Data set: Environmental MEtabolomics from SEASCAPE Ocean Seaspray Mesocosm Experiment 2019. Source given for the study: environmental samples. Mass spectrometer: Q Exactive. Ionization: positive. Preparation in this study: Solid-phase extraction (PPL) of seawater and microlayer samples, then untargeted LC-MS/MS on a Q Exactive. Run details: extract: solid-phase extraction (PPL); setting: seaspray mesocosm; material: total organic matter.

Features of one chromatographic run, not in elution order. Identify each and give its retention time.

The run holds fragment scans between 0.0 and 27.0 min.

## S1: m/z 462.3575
312.217 100 C17H30NO4+ loss of C11H18
238.180 67 C14H24NO2+
156.102 45 C8H14NO2+
462.358 45 C28H48NO4+ (precursor)
294.207 37 C17H28NO3+ loss of C11H20O
444.347 35 C28H46NO3+ loss of H2O
95.085 28 C7H11+
370.311 25 C25H40NO+ loss of C3H8O3
388.321 21 C25H42NO2+ loss of C3H6O2
135.117 19 C10H15+
266.212 16 C16H28NO2+ loss of C12H20O2
426.337 14 C28H44NO2+ loss of 2 H2O
161.133 14 C12H17+
210.185 14 C13H24NO+
284.222 12 C16H30NO3+ loss of C12H18O
102.055 12 C4H8NO2+
220.170 11 C14H22NO+
313.220 9
121.101 9 C9H13+
109.101 9 C8H13+
119.085 8 C9H11+
107.086 8 C8H11+
Composition C28H48NO4+; not identified further. It comes off at 14.4 min.

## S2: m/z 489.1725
373.089 100 C17H18NaO8+ loss of C6H12O2
489.173 83 C23H30NaO10+ (precursor)
257.078 49 C13H14NaO4+
235.096 23 C13H15O4+
149.023 20 C8H5O3+
374.093 16
184.073 14 C9H12O4+•
275.089 13 C13H16NaO5+
255.084 11 C10H16NaO6+
171.005 9
225.073 9 C9H14NaO5+
391.172 7 C19H28NaO7+ loss of C4H2O3
258.082 5
139.000 5 C4H4NaO4+
403.100 5 C18H20NaO9+ loss of C5H10O
417.246 4
323.146 4 C15H24NaO6+ loss of C8H6O4
185.077 4
69.070 3
Ion C23H30NaO10+, likely [M+Na]+ of C23H30O10; structure open. It comes off at 14.2 min.

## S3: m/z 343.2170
343.217 100 C24H27N2+ (precursor)
328.193 26 C23H24N2+•
327.186 26 C23H23N2+ loss of CH4
329.200 15 C23H25N2+ loss of CH2
313.170 15 C22H21N2+ loss of C2H6
314.174 5
158.097 2 C11H12N+ loss of C13H15N
287.155 2 C20H19N2+ loss of C4H8
263.155 1 C18H19N2+ loss of C6H8
341.201 1
327.154 1
301.170 1
203.094 1
327.138 1
328.145 1
Composition C24H27N2+; not identified further. It comes off at 14.0 min.
Possible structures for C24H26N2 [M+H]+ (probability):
- CC1=CC(C)(C)Nc2ccc(Cc3ccc4nc(C)cc(C)c4c3)cc21: 0.36
- other: 0.64

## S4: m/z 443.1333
149.023 100 C8H5O3+
341.065 29 C18H13O7+ loss of C5H10O2
189.055 23 C11H9O3+
193.049 12 C10H9O4+
233.081 5 C13H13O4+
385.092 4 C20H17O8+ loss of C3H6O
Tentative composition C23H23O9+. It comes off at 13.8 min.

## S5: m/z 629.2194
375.141 100 C18H24NaO7+
277.068 77 C12H14NaO6+
513.137 18 C24H26NaO11+ loss of C6H12O2
376.144 13
278.072 9
295.170 9
149.023 6 C8H5O3+
129.052 5 C4H10NaO3+
193.050 5 C10H9O4+
514.151 4
541.182 3
149.095 3
Ion C30H38NaO13+, likely [M+Na]+ of C30H38O13; structure open. It comes off at 14.0 min.

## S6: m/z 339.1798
253.107 100 C13H17O5+ loss of C5H10O
167.034 79 C8H7O4+ loss of C10H20O2
149.023 62 C8H5O3+ loss of C10H22O3
185.044 15 C8H9O5+ loss of C10H18O
79.054 6 C6H7+
255.114 6
69.070 6 C5H9+
227.118 5
235.097 4
Ion C18H27O6+, likely [M+H]+ of C18H26O6; structure open. It comes off at 13.9 min.
Possible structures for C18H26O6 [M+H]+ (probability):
- bis(3-hydroxy-2,2-dimethylpropyl) benzene-1,4-dicarboxylate, CC(C)(CO)COC(=O)c1ccc(C(=O)OCC(C)(C)CO)cc1: 0.29
- bis(5-hydroxypentyl) benzene-1,4-dicarboxylate, O=C(OCCCCCO)c1ccc(C(=O)OCCCCCO)cc1: 0.19
- other: 0.52

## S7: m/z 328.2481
158.118 100 C8H16NO2+ loss of C10H18O2
176.128 72 C8H18NO3+ loss of C10H16O
140.107 37 C8H14NO+ loss of C10H20O3
310.238 10 C18H32NO3+ loss of H2O
141.091 7
159.121 6
123.081 6 C8H11O+
135.117 6 C10H15+ loss of C8H19NO4
99.080 5
95.085 5
177.132 5
328.249 4 C18H34NO4+ (precursor)
81.070 4
98.096 3
98.060 3
[M+H]+ of C18H33NO4; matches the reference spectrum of CC(C)CC1NC(=O)CCCCCCCC(C)OC(=O)CC1O. It comes off at 14.5 min.

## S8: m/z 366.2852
57.033 100 C3H5O+
157.122 63 C9H17O2+
115.075 57 C6H11O2+
99.080 36 C6H11O+
59.049 33 C3H7O+
81.070 19 C6H9+
117.091 15 C6H13O2+
97.065 13 C6H9O+
130.995 7
366.280 7
329.196 7
152.018 5
108.115 5
200.845 5
89.051 4
50.050 4
75.044 4 C3H7O2+
149.156 4
111.056 4
125.868 4
90.010 4
69.914 4
Ion C18H40NO6+, likely [M+NH4]+ of C18H36O6; structure open. It comes off at 13.7 min.
Possible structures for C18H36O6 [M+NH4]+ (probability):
- C=CCOCC(C)OCC(C)OCC(C)OCC(C)OCC(C)O: 0.38
- C=CCOC(C)COC(C)COC(C)COC(C)COC(C)CO: 0.17
- CC1COC(C)COC(C)COC(C)COC(C)COC(C)CO1: 0.16
- other: 0.29

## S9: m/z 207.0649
149.023 100 C8H5O3+ loss of C3H6O
207.065 14 C11H11O4+ (precursor)
Composition C11H11O4+; not identified further. It comes off at 13.9 min.

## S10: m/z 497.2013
149.023 100 C8H5O3+
207.065 73 C11H11O4+
157.050 34 C7H9O4+
99.007 26 C4H3O3+
189.055 17 C11H9O3+
323.149 17 C17H23O6+ loss of C7H10O5
59.049 6 C3H7O+
247.097 4 C14H15O4+
421.150 4 C21H25O9+ loss of C3H8O2
305.065 4
196.133 3
Composition C24H33O11+; not identified further. It comes off at 14.4 min.
